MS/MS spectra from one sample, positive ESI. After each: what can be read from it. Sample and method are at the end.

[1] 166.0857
103.054|0.258 (C8H7+)
120.080|1.000 (C8H10N+)
ID: Level 2: Phenylalanine | C9H11NO2 | [M+H]+ | NC(Cc1ccccc1)C(=O)O. Compound class: Organic acids and derivatives / Carboxylic acids and derivatives. RT = 484 s CE 35.

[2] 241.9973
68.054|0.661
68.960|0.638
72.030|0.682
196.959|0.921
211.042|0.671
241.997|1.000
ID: No annotation. RT = 485 s CE 35.

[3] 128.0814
56.049|0.044 (C3H6N+)
69.033|0.167 (C4H5O+)
86.060|1.000 (C4H8NO+)
111.055|0.105 (C5H7N2O+)
128.081|0.494 (C5H10N3O+ precursor)
ID: Ion formula C5H10N3O+; adduct and structure open. RT = 486 s CE 35.
Possible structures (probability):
- 4-guanidinobutanoic acid, NC(N)=NCCCC(=O)O as [M+H-H2O]+, p=0.07
- NC1=NCCCC(=O)N1 as [M+H]+ (in silico), p=0.04
- something else, p=0.89

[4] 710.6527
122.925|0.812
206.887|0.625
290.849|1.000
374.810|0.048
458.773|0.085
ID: No confident match or formula. RT = 488 s CE 35.

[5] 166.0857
103.054|0.271 (C8H7+)
120.080|1.000 (C8H10N+)
ID: [M+H]+ of Phenylalanine (C9H11NO2); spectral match. NC(Cc1ccccc1)C(=O)O. (Organic acids and derivatives > Carboxylic acids and derivatives). RT = 490 s CE 35.

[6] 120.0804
77.038|0.077 (C6H5+)
91.054|0.198 (C7H7+)
93.069|0.096 (C7H9+)
95.049|0.435
103.054|1.000 (C8H7+)
105.044|0.094
120.080|0.897 (C8H10N+ precursor)
ID: Ion formula C8H10N+; adduct and structure open. May be an in-source fragment. RT = 491 s CE 35.

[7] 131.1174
55.054|0.046 (C4H7+)
60.044|0.052 (C2H6NO+)
72.044|0.087 (C3H6NO+)
72.080|1.000 (C4H10N+ from *CCCCN)
86.060|0.101
95.049|0.053
103.053|0.115
104.875|0.044
114.091|0.845 (C6H12NO+)
131.117|0.072 (C6H15N2O+ precursor)
ID: N-acetylputrescine, C6H14N2O, [M+H]+, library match (level 2). SMILES CC(=O)NCCCCN. Belongs to Organic acids and derivatives / Carboximidic acids and derivatives. RT = 491 s CE 35.

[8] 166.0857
93.069|0.048 (C7H9+)
103.054|0.268 (C8H7+)
120.080|1.000 (C8H10N+)
ID: Neutral formula C9H11NO2 ([M+H]+); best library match Phenylalanine, SMILES NC(Cc1ccccc1)C(=O)O. Compound class: Carboxylic acids and derivatives. RT = 493 s CE 35.

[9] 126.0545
55.054|0.603 (C4H7+)
56.914|0.410
82.065|0.448 (C5H8N+)
86.060|1.000
ID: Ion formula C6H8NO2+; adduct and structure open. RT = 493 s CE 35.

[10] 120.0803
53.932|0.042
91.054|0.172 (C7H7+)
93.070|0.113 (C7H9+)
95.049|0.471
103.054|0.993 (C8H7+)
120.080|1.000 (C8H10N+ precursor)
ID: Ion formula C8H10N+; adduct and structure open. May be an in-source fragment. RT = 494 s CE 35.

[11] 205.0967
115.054|0.099 (C9H7+)
118.065|0.625 (C8H8N+ from *c1c[nH]c2ccccc12)
132.080|0.186 (C9H10N+ from *Cc1c[nH]c2ccccc12)
142.065|0.125 (C10H8N+)
143.072|0.161 (C10H9N+•)
144.080|0.218 (C10H10N+)
146.059|1.000 (C9H8NO+)
159.091|0.117 (C10H11N2+ tryptophan immonium)
170.059|0.096 (C11H8NO+)
188.070|0.833 (C11H10NO2+)
ID: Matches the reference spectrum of Tryptophan. Formula C11H12N2O2, ion [M+H]+, structure NC(Cc1c[nH]c2ccccc12)C(=O)O. Compound class: Organoheterocyclic compounds / Indoles and derivatives. RT = 495 s CE 35.

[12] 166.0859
93.069|0.041 (C7H9+)
103.054|0.248 (C8H7+)
120.080|1.000 (C8H10N+)
ID: C9H11NO2, seen as [M+H]+. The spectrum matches Phenylalanine, NC(Cc1ccccc1)C(=O)O (MSI level 2). Belongs to Organic acids and derivatives > Carboxylic acids and derivatives. RT = 496 s CE 35.

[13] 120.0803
71.886|0.082
72.067|0.086
91.054|0.177 (C7H7+)
93.070|0.087 (C7H9+)
95.049|0.410
103.054|0.858 (C8H7+)
108.142|0.080
113.977|0.087
120.080|1.000 (C8H10N+ precursor)
ID: Ion formula C8H10N+; adduct and structure open. May be an in-source fragment. RT = 497 s CE 35.

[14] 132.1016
58.065|0.643 (C3H8N+)
59.073|0.395
72.080|0.052 (C4H10N+)
86.096|1.000 (C5H12N+)
132.101|0.587 (C6H14NO2+ precursor)
ID: C6H14NO2+; most likely C6H13NO2 as [M+H]+. No structure assigned. RT = 497 s CE 35.
Possible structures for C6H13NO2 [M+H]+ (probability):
- Alanine betaine, CC(C(=O)[O-])[N+](C)(C)C, p=0.12
- Leucine, CC(C)CC(N)C(=O)O, p=0.06
- Isoleucine, CCC(C)C(N)C(=O)O, p=0.06
- something else, p=0.76

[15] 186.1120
70.065|1.000 (C4H8N+)
126.091|0.170 (C7H12NO+)
141.102|0.138
168.101|0.061 (C9H14NO2+)
169.097|0.062
186.112|0.335 (C9H16NO3+ precursor)
ID: C9H16NO3+; most likely C9H15NO3 as [M+H]+. No structure assigned. RT = 498 s CE 35.

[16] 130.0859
57.070|0.271 (C4H9+)
67.054|0.089 (C5H7+)
74.096|0.164 (C4H12N+)
84.080|1.000 (C5H10N+)
88.112|0.646
130.086|0.132 (C6H12NO2+ precursor)
ID: Ion formula C6H12NO2+; adduct and structure open. RT = 498 s CE 35.
Possible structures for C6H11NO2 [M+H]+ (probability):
- cycloleucine, NC1(C(=O)O)CCCC1, p=0.36
- something else, p=0.64

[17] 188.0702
88.877|0.345
118.065|1.000 (C8H8N+)
146.059|0.607 (C9H8NO+)
170.116|0.376
173.903|0.423
ID: Ion formula C11H10NO2+; adduct and structure open. RT = 499 s CE 35.

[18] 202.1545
144.101|1.000 (C7H14NO2+)
ID: Ion formula C9H20N3O2+; adduct and structure open. RT = 499 s CE 35.

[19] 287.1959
144.101|1.000 (C7H14NO2+)
ID: Ion formula C14H27N2O4+; adduct and structure open. Class: Carboxylic acids and derivatives. RT = 500 s CE 35.

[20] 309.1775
59.049|0.198 (C3H7O+)
60.037|0.048
69.002|0.051
166.083|1.000 (C7H13NNaO2+)
207.941|0.049
217.176|0.045
257.876|0.075
259.324|0.045
281.204|0.047
309.177|0.104 (C14H26N2NaO4+ precursor)
ID: Ion formula C14H26N2NaO4+; adduct and structure open. Another ion of the same compound would help confirm this. RT = 504 s CE 35.

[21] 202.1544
58.065|0.043 (C3H8N+)
144.101|1.000 (C7H14NO2+)
ID: Ion formula C9H20N3O2+; adduct and structure open. RT = 505 s CE 35.

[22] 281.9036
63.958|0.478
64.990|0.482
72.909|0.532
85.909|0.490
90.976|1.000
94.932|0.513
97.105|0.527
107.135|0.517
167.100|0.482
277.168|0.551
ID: No annotation. RT = 507 s CE 35.

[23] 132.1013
69.069|0.287 (C5H9+)
86.096|1.000 (C5H12N+)
132.101|0.061 (C6H14NO2+ precursor)
ID: C6H14NO2+; most likely C6H13NO2 as [M+H]+. No structure assigned. Class: Carboxylic acids and derivatives. RT = 509 s CE 35.
Possible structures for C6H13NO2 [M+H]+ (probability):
- Isoleucine, CCC(C)C(N)C(=O)O, p=0.22
- Norleucine, CCCCC(N)C(=O)O, p=0.07
- something else, p=0.71

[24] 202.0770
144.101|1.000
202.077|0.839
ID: No annotation. RT = 510 s CE 35.

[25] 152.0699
65.031|0.102
93.933|0.107
94.065|0.157 (C6H8N+)
106.064|0.156 (C7H8N+)
107.072|0.497 (C7H9N+•)
134.060|0.134 (C8H8NO+)
149.152|0.090
152.070|1.000 (C8H10NO2+ precursor)
ID: Ion formula C8H10NO2+; adduct and structure open. RT = 512 s CE 35.

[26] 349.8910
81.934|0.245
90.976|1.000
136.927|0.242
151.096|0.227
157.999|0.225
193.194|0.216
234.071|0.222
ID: Unassigned. RT = 512 s CE 35.

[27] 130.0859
57.070|0.229 (C4H9+)
67.054|0.071 (C5H7+)
74.096|0.180 (C4H12N+)
84.080|1.000 (C5H10N+)
88.112|0.632
130.086|0.113 (C6H12NO2+ precursor)
ID: C6H12NO2+; most likely C6H11NO2 as [M+H]+. No structure assigned. RT = 513 s CE 35.
Possible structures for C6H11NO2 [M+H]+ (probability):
- 2-iminohexanoic acid, CCCCC(=N)C(=O)O, p=0.04
- 2-imino-3-methylpentanoic acid, CCC(C)C(=N)C(=O)O, p=0.04
- Pipecolic acid, O=C(O)C1CCCCN1, p=0.03
- something else, p=0.89

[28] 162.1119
50.076|0.036
58.065|0.049 (C3H8N+)
60.080|0.359 (C3H10N+)
85.028|0.274 (C4H5O2+)
102.091|0.225 (C5H12NO+)
103.038|0.414 (C4H7O3+)
135.855|0.033
154.910|0.038
162.112|1.000 (C7H16NO3+ precursor)
ID: Ion formula C7H16NO3+; adduct and structure open. RT = 515 s CE 35.

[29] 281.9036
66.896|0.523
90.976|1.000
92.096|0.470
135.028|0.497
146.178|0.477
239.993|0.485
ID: No annotation. RT = 515 s CE 35.

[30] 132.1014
60.055|0.154
72.055|0.537
72.080|0.111 (C4H10N+)
79.945|0.082
84.990|0.083
86.096|1.000 (C5H12N+)
90.054|0.166 (C3H8NO2+)
104.031|0.088
115.049|0.095
ID: C6H14NO2+; most likely C6H13NO2 as [M+H]+. No structure assigned. Class: Carboxylic acids and derivatives. RT = 516 s CE 35.
Possible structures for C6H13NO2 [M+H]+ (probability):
- Isoleucine, CCC(C)C(N)C(=O)O, p=0.30
- Leucine, CC(C)CC(N)C(=O)O, p=0.05
- something else, p=0.65

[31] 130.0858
57.068|0.060
57.070|0.400 (C4H9+)
70.065|1.000 (C4H8N+)
74.096|0.169 (C4H12N+)
76.997|0.071
84.080|0.562 (C5H10N+)
85.011|0.063
88.112|0.767
91.979|0.063
130.086|0.145 (C6H12NO2+ precursor)
ID: C6H12NO2+; most likely C6H11NO2 as [M+H]+. No structure assigned. RT = 517 s CE 35.
Possible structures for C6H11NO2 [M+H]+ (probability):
- 2-iminohexanoic acid, CCCCC(=N)C(=O)O, p=0.04
- 2-imino-3-methylpentanoic acid, CCC(C)C(=N)C(=O)O, p=0.04
- Pipecolic acid, O=C(O)C1CCCCN1, p=0.03
- something else, p=0.89

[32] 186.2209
57.070|1.000 (C4H9+)
59.940|0.251
71.953|0.215
84.080|0.270
101.853|0.221
186.221|0.323 (C12H28N+ precursor)
ID: Ion formula C12H28N+; adduct and structure open. Class: Organonitrogen compounds. RT = 519 s CE 35.

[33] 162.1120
57.033|0.072 (C3H5O+)
58.065|0.046 (C3H8N+)
59.073|0.032
60.080|0.435 (C3H10N+)
85.028|0.329 (C4H5O2+)
102.091|0.244 (C5H12NO+)
103.038|0.515 (C4H7O3+)
162.112|1.000 (C7H16NO3+ precursor)
ID: Ion formula C7H16NO3+; adduct and structure open. Class: Organonitrogen compounds. RT = 521 s CE 35.

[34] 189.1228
63.046|0.100
72.080|0.135 (C4H10N+)
84.004|0.103
86.096|1.000 (C5H12N+)
91.021|0.090
118.086|0.141 (C5H12NO2+)
132.101|0.298 (C6H14NO2+)
143.117|0.148 (C7H15N2O+)
173.016|0.103
ID: C8H17N2O3+; most likely C8H16N2O3 as [M+H]+. No structure assigned. Class: Carboxylic acids and derivatives. RT = 522 s CE 35.
Possible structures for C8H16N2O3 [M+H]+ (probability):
- Gly-Ile, CCC(C)C(NC(=O)CN)C(=O)O, p=0.15
- Gly-Leu, CC(C)CC(NC(=O)CN)C(=O)O, p=0.12
- something else, p=0.73

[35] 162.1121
57.033|0.064 (C3H5O+)
58.065|0.032 (C3H8N+)
59.073|0.025
60.080|0.381 (C3H10N+)
85.028|0.244 (C4H5O2+)
102.091|0.214 (C5H12NO+)
103.038|0.449 (C4H7O3+)
162.112|1.000 (C7H16NO3+ precursor)
ID: Ion formula C7H16NO3+; adduct and structure open. Class: Organonitrogen compounds. RT = 524 s CE 35.

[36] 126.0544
53.038|0.084 (C4H5+)
55.054|0.032 (C4H7+)
56.049|0.065 (C3H6N+)
56.964|0.051
71.012|0.046 (C3H3O2+)
80.049|0.131 (C5H6N+)
81.033|0.082 (C5H5O+)
84.959|0.067
108.044|0.141 (C6H6NO+)
126.054|1.000 (C6H8NO2+ precursor)
ID: Ion formula C6H8NO2+; adduct and structure open. RT = 536 s CE 35.

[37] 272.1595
60.897|0.197
70.065|1.000 (C4H8N+)
127.086|0.812 (C6H11N2O+)
155.081|0.314 (C7H11N2O2+)
ID: C12H22N3O4+; most likely C12H21N3O4 as [M+H]+. No structure assigned. RT = 542 s CE 35.
Possible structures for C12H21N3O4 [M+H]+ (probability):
- Gly-Pro-Val, CC(C)C(NC(=O)C1CCCN1C(=O)CN)C(=O)O, p=0.25
- something else, p=0.75

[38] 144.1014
56.971|0.058
58.065|0.245 (C3H8N+)
78.996|0.057
84.080|0.208 (C5H10N+)
94.919|0.070
144.101|1.000 (C7H14NO2+ precursor)
ID: Ion formula C7H14NO2+; adduct and structure open. RT = 543 s CE 35.

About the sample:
Sample origin: Homo sapiens
Acquired on: Obitrap ID-X Tribrid
Sample: material: tibial bone; decomposition stage: Skeletonised; method: HILIC, positive ESI, metabolomics; time: 872 days post-mortem; clinical group: deceased body donor
Data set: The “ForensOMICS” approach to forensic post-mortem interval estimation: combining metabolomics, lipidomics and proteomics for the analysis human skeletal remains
